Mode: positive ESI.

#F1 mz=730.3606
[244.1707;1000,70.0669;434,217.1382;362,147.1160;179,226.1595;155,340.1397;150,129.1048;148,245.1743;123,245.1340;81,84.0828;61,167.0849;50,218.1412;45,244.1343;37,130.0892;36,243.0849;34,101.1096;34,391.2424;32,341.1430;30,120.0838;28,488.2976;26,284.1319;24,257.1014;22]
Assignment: Ion C35H52N7O8S+, likely [M+H]+ of C35H51N7O8S; structure open. Likely class: Carboxylic acids and derivatives. (p = 0.99). Retention 3.4 min.

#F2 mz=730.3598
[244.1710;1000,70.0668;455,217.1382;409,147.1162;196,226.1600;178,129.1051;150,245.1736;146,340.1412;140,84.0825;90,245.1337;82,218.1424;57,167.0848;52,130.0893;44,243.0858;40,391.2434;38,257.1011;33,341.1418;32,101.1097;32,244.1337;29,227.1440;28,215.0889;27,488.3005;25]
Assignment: Ion C35H52N7O8S+, likely [M+H]+ of C35H51N7O8S; structure open. Likely class: Carboxylic acids and derivatives. (p = 0.98). Retention 3.4 min.

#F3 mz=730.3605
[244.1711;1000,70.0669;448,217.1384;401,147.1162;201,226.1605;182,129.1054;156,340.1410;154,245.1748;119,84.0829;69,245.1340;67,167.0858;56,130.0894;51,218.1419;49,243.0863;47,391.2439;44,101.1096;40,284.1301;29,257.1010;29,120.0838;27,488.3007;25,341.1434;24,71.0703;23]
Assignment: Ion C35H52N7O8S+, likely [M+H]+ of C35H51N7O8S; structure open. Likely class: Carboxylic acids and derivatives. (p = 0.98). Retention 3.5 min.

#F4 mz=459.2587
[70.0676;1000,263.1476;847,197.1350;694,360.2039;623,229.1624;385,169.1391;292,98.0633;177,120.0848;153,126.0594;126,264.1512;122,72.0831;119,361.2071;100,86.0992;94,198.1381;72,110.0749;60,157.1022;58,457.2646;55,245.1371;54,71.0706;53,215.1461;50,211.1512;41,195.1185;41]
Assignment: No confident match or formula. Retention 3.6 min.

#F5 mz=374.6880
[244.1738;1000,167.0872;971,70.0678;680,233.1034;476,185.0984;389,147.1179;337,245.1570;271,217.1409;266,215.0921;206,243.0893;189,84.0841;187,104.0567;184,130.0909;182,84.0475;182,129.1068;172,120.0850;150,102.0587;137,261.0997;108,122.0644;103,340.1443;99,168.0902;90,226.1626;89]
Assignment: Unassigned. Retention 3.6 min.

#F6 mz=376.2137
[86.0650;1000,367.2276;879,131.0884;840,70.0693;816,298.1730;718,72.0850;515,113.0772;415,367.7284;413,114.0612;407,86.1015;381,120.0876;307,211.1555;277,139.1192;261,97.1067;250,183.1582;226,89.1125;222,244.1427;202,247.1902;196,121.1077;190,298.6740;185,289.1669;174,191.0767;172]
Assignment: No annotation. Retention 3.9 min.

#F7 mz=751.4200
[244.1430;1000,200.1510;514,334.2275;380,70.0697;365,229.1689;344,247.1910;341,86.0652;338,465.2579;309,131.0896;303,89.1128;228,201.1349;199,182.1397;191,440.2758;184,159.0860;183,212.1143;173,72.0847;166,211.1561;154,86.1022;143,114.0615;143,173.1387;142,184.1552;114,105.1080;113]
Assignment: Ion C41H52FN10O3+; neutral C41H51FN10O3, RDBE 21; structure open. Retention 4.0 min.

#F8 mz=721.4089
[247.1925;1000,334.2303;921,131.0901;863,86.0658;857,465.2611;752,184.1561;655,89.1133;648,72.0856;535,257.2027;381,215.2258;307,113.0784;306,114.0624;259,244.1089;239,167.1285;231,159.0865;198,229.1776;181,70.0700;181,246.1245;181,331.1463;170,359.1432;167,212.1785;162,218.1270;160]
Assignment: Not annotated. Retention 4.1 min.

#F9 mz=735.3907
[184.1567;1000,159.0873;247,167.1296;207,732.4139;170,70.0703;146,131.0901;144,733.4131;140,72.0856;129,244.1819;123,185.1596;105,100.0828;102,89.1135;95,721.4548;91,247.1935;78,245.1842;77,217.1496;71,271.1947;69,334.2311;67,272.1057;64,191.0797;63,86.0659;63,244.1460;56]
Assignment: Unassigned. Retention 4.2 min.

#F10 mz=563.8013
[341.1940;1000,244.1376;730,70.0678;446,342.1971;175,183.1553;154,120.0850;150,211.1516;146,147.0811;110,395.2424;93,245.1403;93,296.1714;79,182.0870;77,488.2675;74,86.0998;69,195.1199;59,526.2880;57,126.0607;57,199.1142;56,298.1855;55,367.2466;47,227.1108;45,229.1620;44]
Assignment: Not annotated. Retention 5.1 min.

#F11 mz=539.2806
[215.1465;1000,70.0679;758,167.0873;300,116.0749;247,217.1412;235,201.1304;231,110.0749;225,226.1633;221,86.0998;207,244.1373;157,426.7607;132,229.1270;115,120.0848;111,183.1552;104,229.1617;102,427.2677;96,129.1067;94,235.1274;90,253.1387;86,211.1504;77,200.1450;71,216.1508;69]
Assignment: No confident match or formula. Retention 5.1 min.

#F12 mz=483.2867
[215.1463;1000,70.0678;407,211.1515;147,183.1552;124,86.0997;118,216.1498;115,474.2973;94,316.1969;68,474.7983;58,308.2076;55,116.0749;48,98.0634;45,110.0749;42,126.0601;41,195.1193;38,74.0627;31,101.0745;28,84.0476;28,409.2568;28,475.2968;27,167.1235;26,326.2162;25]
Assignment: No confident match or formula. Retention 5.1 min.

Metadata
Source: Burkholderia
Acquired on: impact
Sample metadata: time: 48 h; extract: solid-phase extraction; medium: LB
Study: Burkholderia trimethoprim LB
